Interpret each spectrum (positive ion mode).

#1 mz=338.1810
intense: 160.0968 [C7H14NO3+] / 202.0777 / 306.1548 [C13H24NO7+ (loss of CH4O)] / 338.1813 [precursor]
moderate: 72.0444 [C3H6NO+] / 74.0600 [C3H8NO+] / 84.0444 [C4H6NO+] / 85.0284 [C4H5O2+] / 87.0440 [C4H7O2+] / 88.0757 [C4H10NO+] / 98.0600 [C5H8NO+] / 110.0600 [C6H8NO+] / 118.0862 [C5H12NO2+] / 130.0863 [C6H12NO2+] / 136.0756 [C8H10NO+] / 142.0863 [C7H12NO2+] / 144.1019 [C7H14NO2+] / 146.0811 [C6H12NO3+] / 288.1443 [C13H22NO6+ (loss of CH6O2)] / 320.1241 / 320.1704 [C14H26NO7+ (loss of H2O)] / 321.1081
Interpretation: Ion C14H28NO8+, likely [M+H]+ of C14H27NO8; structure open. Likely class: Organooxygen compounds. Confidence 0.95. RT 100 s.

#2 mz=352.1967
intense: 88.0757 [C4H10NO+] / 160.0968 [C7H14NO3+] / 174.1124 [C8H16NO3+] / 202.0777 / 352.1968 [precursor]
moderate: 74.0600 [C3H8NO+] / 83.0491 [C5H7O+] / 84.0443 [C4H6NO+] / 84.0807 [C5H10N+] / 85.0283 [C4H5O2+] / 87.0441 [C4H7O2+] / 98.0600 [C5H8NO+] / 100.0756 [C5H10NO+] / 112.0756 [C6H10NO+] / 116.0705 [C5H10NO2+] / 118.0862 [C5H12NO2+] / 130.0861 [C6H12NO2+] / 132.1018 [C6H14NO2+] / 142.0862 [C7H12NO2+] / 156.1019 [C8H14NO2+] / 320.1705 [C14H26NO7+ (loss of CH4O)] / 335.1236
Interpretation: Ion C15H30NO8+, likely [M+H]+ of C15H29NO8; structure open. Likely class: Organooxygen compounds. Confidence 0.96. RT 102 s.

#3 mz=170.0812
intense: 111.0440 [C6H7O2+ (loss of C2H5NO)] / 128.0705 [C6H10NO2+ (loss of C2H2O)]
moderate: 43.0178 [C2H3O+] / 82.0651 [C5H8N+ (loss of C3H4O3)] / 83.0491 [C5H7O+ (loss of C3H5NO2)] / 84.0444 [C4H6NO+ (loss of C4H6O2)] / 86.0600 [C4H8NO+ (loss of C4H4O2)] / 98.0600 [C5H8NO+ (loss of C3H4O2)] / 110.0600 [C6H8NO+ (loss of C2H4O2)] / 152.0706 [C8H10NO2+ (loss of H2O)] / 170.0812 [precursor]
faint: 60.0444 / 96.0443 / 100.0756 / 124.0756 / 126.0549 [C6H8NO2+ (loss of C2H4O)]
Interpretation: Composition C8H12NO3+; not identified further. Confidence 1.00. RT 102 s.

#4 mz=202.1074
intense: 75.0441 [C3H7O2+] / 83.0491 [C5H7O+] / 84.0444 [C4H6NO+] / 99.0440 [C5H7O2+] / 111.0440 [C6H7O2+ (loss of C3H9NO2)] / 202.1074 [precursor]
moderate: 60.0444 [C2H6NO+] / 82.0651 [C5H8N+] / 86.0964 [C5H12N+] / 97.0648 [C6H9O+] / 98.0600 [C5H8NO+] / 100.0757 [C5H10NO+] / 101.0597 [C5H9O2+] / 110.0600 [C6H8NO+ (loss of C3H8O3)] / 124.0757 [C7H10NO+ (loss of C2H6O3)] / 125.0597 [C7H9O2+ (loss of C2H7NO2)] / 126.0549 [C6H8NO2+ (loss of C3H8O2)] / 128.0705 [C6H10NO2+ (loss of C3H6O2)] / 142.0862 [C7H12NO2+ (loss of C2H4O2)] / 143.0703 [C7H11O3+ (loss of C2H5NO)] / 170.0813 [C8H12NO3+ (loss of CH4O)] / 184.0969 [C9H14NO3+ (loss of H2O)]
Interpretation: Composition C9H16NO4+; not identified further. Confidence 1.00. RT 103 s.

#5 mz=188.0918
intense: 84.0444 [C4H6NO+] / 111.0440 [C6H7O2+ (loss of C2H7NO2)] / 114.0549 [C5H8NO2+ (loss of C3H6O2)] / 126.0549 [C6H8NO2+ (loss of C2H6O2)] / 128.0706 [C6H10NO2+ (loss of C2H4O2)] / 146.0811 [C6H12NO3+ (loss of C2H2O)] / 156.0655 [C7H10NO3+ (loss of CH4O)] / 170.0811 [C8H12NO3+ (loss of H2O)] / 188.0917 [precursor]
moderate: 60.0444 [C2H6NO+] / 69.0335 [C4H5O+] / 82.0651 [C5H8N+] / 83.0491 [C5H7O+] / 85.0284 [C4H5O2+] / 86.0600 [C4H8NO+] / 96.0444 [C5H6NO+ (loss of C3H8O3)] / 97.0283 [C5H5O2+ (loss of C3H9NO2)] / 110.0600 [C6H8NO+ (loss of C2H6O3)] / 129.0546 [C6H9O3+ (loss of C2H5NO)]
faint: 72.0444 [C3H6NO+] / 87.0440 [C4H7O2+] / 100.0756 [C5H10NO+ (loss of C3H4O3)]
Interpretation: Composition C8H14NO4+; not identified further. Likely class: Organooxygen compounds. Confidence 1.00. RT 106 s.

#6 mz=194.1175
intense: 45.0335 [C2H5O+] / 89.0597 / 133.0859
faint: 59.0492 [C3H7O+] / 107.0702 / 151.0965 / 177.1121
Interpretation: Composition C11H16NO2+; not identified further. Confidence 0.92. RT 109 s.

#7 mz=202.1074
intense: 75.0441 [C3H7O2+] / 84.0444 [C4H6NO+] / 97.0648 [C6H9O+] / 99.0440 [C5H7O2+] / 142.0863 [C7H12NO2+ (loss of C2H4O2)] / 202.1073 [precursor]
moderate: 59.0492 [C3H7O+] / 60.0444 [C2H6NO+] / 83.0491 [C5H7O+] / 88.0393 [C3H6NO2+] / 98.0600 [C5H8NO+] / 100.0757 [C5H10NO+] / 101.0596 [C5H9O2+] / 110.0600 [C6H8NO+ (loss of C3H8O3)] / 124.0757 [C7H10NO+ (loss of C2H6O3)] / 125.0597 [C7H9O2+ (loss of C2H7NO2)] / 126.0549 [C6H8NO2+ (loss of C3H8O2)] / 128.0705 [C6H10NO2+ (loss of C3H6O2)] / 143.0703 [C7H11O3+ (loss of C2H5NO)] / 152.0706 [C8H10NO2+ (loss of CH6O2)] / 170.0812 [C8H12NO3+ (loss of CH4O)] / 184.0968 [C9H14NO3+ (loss of H2O)]
Interpretation: Composition C9H16NO4+; not identified further. Confidence 1.00. RT 110 s.

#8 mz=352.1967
intense: 74.0601 [C3H8NO+] / 88.0757 [C4H10NO+] / 118.0862 [C5H12NO2+] / 160.0968 [C7H14NO3+] / 174.1125 [C8H16NO3+] / 352.1971 [precursor]
moderate: 70.0651 [C4H8N+] / 83.0492 [C5H7O+] / 84.0444 [C4H6NO+] / 98.0600 [C5H8NO+] / 100.0757 [C5H10NO+] / 102.0549 [C4H8NO2+] / 112.0757 [C6H10NO+] / 122.0270 / 132.1019 [C6H14NO2+] / 142.0862 [C7H12NO2+] / 156.1020 [C8H14NO2+] / 192.1230 [C8H18NO4+] / 202.0777 / 320.1704 [C14H26NO7+ (loss of CH4O)] / 334.1397 / 335.1241
Interpretation: Ion C15H30NO8+, likely [M+H]+ of C15H29NO8; structure open. Likely class: Organooxygen compounds. Confidence 0.95. RT 112 s.

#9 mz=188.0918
intense: 60.0444 [C2H6NO+] / 83.0491 [C5H7O+] / 84.0444 [C4H6NO+] / 110.0600 [C6H8NO+ (loss of C2H6O3)] / 111.0440 [C6H7O2+ (loss of C2H7NO2)] / 126.0549 [C6H8NO2+ (loss of C2H6O2)] / 128.0706 [C6H10NO2+ (loss of C2H4O2)] / 170.0812 [C8H12NO3+ (loss of H2O)] / 188.0918 [precursor]
moderate: 82.0651 [C5H8N+] / 85.0284 [C4H5O2+] / 86.0600 [C4H8NO+] / 98.0600 [C5H8NO+ (loss of C3H6O3)] / 100.0756 [C5H10NO+ (loss of C3H4O3)] / 129.0546 [C6H9O3+ (loss of C2H5NO)] / 152.0706 [C8H10NO2+ (loss of 2 H2O)] / 179.1592
faint: 69.0335 [C4H5O+] / 84.0808 [C5H10N+] / 86.0964 / 99.0440 [C5H7O2+ (loss of C3H7NO2)] / 146.0812
Interpretation: Composition C8H14NO4+; not identified further. Likely class: Organooxygen compounds. May be an in-source fragment. Confidence 1.00. RT 112 s.

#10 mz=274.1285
intense: 274.1287 [precursor]
moderate: 74.0601 [C3H8NO+] / 84.0444 [C4H6NO+] / 84.0808 [C5H10N+] / 86.0964 [C5H12N+] / 152.0706 [C8H10NO2+] / 182.0812 [C9H12NO3+ (loss of C3H8O3)] / 200.0917 [C9H14NO4+ (loss of C3H6O2)] / 202.0777 / 228.1230 [C11H18NO4+ (loss of CH2O2)] / 238.1074 [C12H16NO4+ (loss of 2 H2O)] / 256.1180 [C12H18NO5+ (loss of H2O)]
faint: 60.0444 [C2H6NO+] / 70.0652 [C4H8N+] / 72.0808 [C4H10N+] / 129.1022 / 144.1019 [C7H14NO2+] / 161.1285 / 174.1125 [C8H16NO3+] / 224.0918 [C11H14NO4+ (loss of CH6O2)] / 242.1021 [C11H16NO5+ (loss of CH4O)] / 256.1543
Interpretation: Ion C12H20NO6+, likely [M+H]+ of C12H19NO6; structure open. Confidence 0.86. RT 113 s.

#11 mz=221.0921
intense: 158.0600 [C10H8NO+ (loss of CH5NO2)] / 175.0866 [C10H11N2O+ (loss of CH2O2)] / 221.0921 [precursor]
moderate: 130.0651 [C9H8N+ (loss of C2H5NO3)] / 132.0444 [C8H6NO+ (loss of C3H7NO2)] / 157.0760 [C10H9N2+ (loss of CH2O2 + H2O)] / 202.0777
faint: 203.0812 [C11H11N2O2+ (loss of H2O)] / 203.1178 / 204.0655
Interpretation: Ion C11H13N2O3+, likely [M+H]+ of C11H12N2O3; structure open. Likely class: Indoles and derivatives. Confidence 0.96. RT 116 s.
Ranked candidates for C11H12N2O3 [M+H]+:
- Oxindolylalanine, NC(CC1C(=O)Nc2ccccc21)C(=O)O 0.52
- O=C(O)C1CC2c3ccccc3NOC2N1 0.04
- 2-(3-amino-2-oxo-3,4-dihydro-1H-quinolin-4-yl)acetic acid, NC1C(=O)Nc2ccccc2C1CC(=O)O 0.04
- O=C(O)C1CC2(O)c3ccccc3NC2N1 0.03
- not listed 0.37

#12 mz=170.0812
intense: 83.0491 [C5H7O+ (loss of C3H5NO2)] / 84.0444 [C4H6NO+ (loss of C4H6O2)] / 110.0600 [C6H8NO+ (loss of C2H4O2)] / 111.0440 [C6H7O2+ (loss of C2H5NO)] / 128.0706 [C6H10NO2+ (loss of C2H2O)] / 170.0812 [precursor]
moderate: 60.0444 [C2H6NO+] / 82.0651 [C5H8N+ (loss of C3H4O3)] / 86.0600 [C4H8NO+ (loss of C4H4O2)] / 96.0807 [C6H10N+ (loss of C2H2O3)] / 98.0600 [C5H8NO+ (loss of C3H4O2)] / 100.0756 [C5H10NO+ (loss of C3H2O2)] / 109.0648 [C7H9O+ (loss of CH3NO2)] / 110.0681 / 124.0757 [C7H10NO+ (loss of CH2O2)] / 126.0549 [C6H8NO2+ (loss of C2H4O)] / 138.0550 [C7H8NO2+ (loss of CH4O)] / 152.0706 [C8H10NO2+ (loss of H2O)] / 153.0546 [C8H9O3+ (loss of NH3)]
faint: 55.0543 [C4H7+] / 110.0964 / 125.0596 [C7H9O2+ (loss of CH3NO)]
Interpretation: Composition C8H12NO3+; not identified further. May be an in-source fragment. Confidence 1.00. RT 116 s.

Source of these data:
Source given for the study: environmental samples
Method: laboratory 19
Material: algae extract 15% in marine DOM
Extract: PPL solid-phase extraction
Project: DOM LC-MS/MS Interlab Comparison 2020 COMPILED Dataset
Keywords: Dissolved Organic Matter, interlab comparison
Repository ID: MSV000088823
